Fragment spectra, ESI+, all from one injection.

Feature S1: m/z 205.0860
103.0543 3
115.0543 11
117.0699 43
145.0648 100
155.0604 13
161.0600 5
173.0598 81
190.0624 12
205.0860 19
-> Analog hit: Sinapyl alcohol | COc1cc(C=CCO)cc(OC)c1O | [M+H-H2O]+ | delta +12.0000 | +C. Ion formula C12H13O3+. Treat the relationship as a lead only. Observed at 3.7 min.
Fragment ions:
103.0543 C8H7+
115.0543 C9H7+
117.0699 C9H9+
145.0648 C10H9O+
161.0600 C10H9O2+
173.0598 C11H9O2+
205.0860 C12H13O3+ (precursor)

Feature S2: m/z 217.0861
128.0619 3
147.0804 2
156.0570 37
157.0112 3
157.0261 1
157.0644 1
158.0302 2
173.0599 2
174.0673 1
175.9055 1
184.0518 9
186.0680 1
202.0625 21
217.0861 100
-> Ion formula C13H13O3+; adduct and structure open. Confidence 1.00. Observed at 3.7 min.
Fragment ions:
147.0804 C10H11O+
156.0570 C11H8O+•
173.0599 C11H9O2+
184.0518 C12H8O2+•
202.0625 C12H10O3+•
217.0861 C13H13O3+ (precursor)

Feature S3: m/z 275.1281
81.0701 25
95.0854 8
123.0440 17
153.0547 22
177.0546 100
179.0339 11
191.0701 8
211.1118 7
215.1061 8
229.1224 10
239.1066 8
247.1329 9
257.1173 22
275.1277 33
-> Ion formula C16H19O4+; adduct and structure open. Confidence 0.99. Observed at 3.8 min.
Fragment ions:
81.0701 C6H9+
95.0854 C7H11+
123.0440 C7H7O2+
153.0547 C8H9O3+
177.0546 C10H9O3+
179.0339 C9H7O4+
191.0701 C11H11O3+
211.1118 C15H15O+
215.1061 C14H15O2+
229.1224 C15H17O2+
239.1066 C16H15O2+
247.1329 C15H19O3+
257.1173 C16H17O3+
275.1277 C16H19O4+ (precursor)

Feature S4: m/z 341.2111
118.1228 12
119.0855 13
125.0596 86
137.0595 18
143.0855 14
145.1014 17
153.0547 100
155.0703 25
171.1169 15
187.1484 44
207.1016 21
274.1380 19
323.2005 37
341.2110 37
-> Ion formula C22H29O3+; adduct and structure open. Confidence 1.00. Observed at 3.9 min.
Fragment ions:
119.0855 C9H11+
125.0596 C7H9O2+
137.0595 C8H9O2+
143.0855 C11H11+
145.1014 C11H13+
153.0547 C8H9O3+
155.0703 C8H11O3+
171.1169 C13H15+
187.1484 C14H19+
207.1016 C12H15O3+
323.2005 C22H27O2+
341.2110 C22H29O3+ (precursor)

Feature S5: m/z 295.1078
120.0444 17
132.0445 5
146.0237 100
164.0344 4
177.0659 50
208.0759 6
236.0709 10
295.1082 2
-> Putatively cyclopenin (C17H14N2O3, [M+H]+): CN1C(=O)c2ccccc2NC(=O)C12OC2c1ccccc1. Compound class: Benzodiazepines. Observed at 3.9 min.
Fragment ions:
120.0444 C7H6NO+
132.0445 C8H6NO+
177.0659 C9H9N2O2+
208.0759 C14H10NO+
236.0709 C15H10NO2+
295.1082 C17H15N2O3+ (precursor)

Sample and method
Mass spectrometer: Q Exactive
Preparation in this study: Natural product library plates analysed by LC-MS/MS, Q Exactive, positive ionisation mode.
Study design: A library of natural product samples arranged in multi-well plates was profiled by LC-MS/MS in positive mode on a Q Exactive for GNPS spectral library building. No treatment comparison is designed.
Material: natural product library plate
Method: Q Exactive, positive mode
Title: NIH NPAC ACONN Natural Products - Q-Exactive - Positive
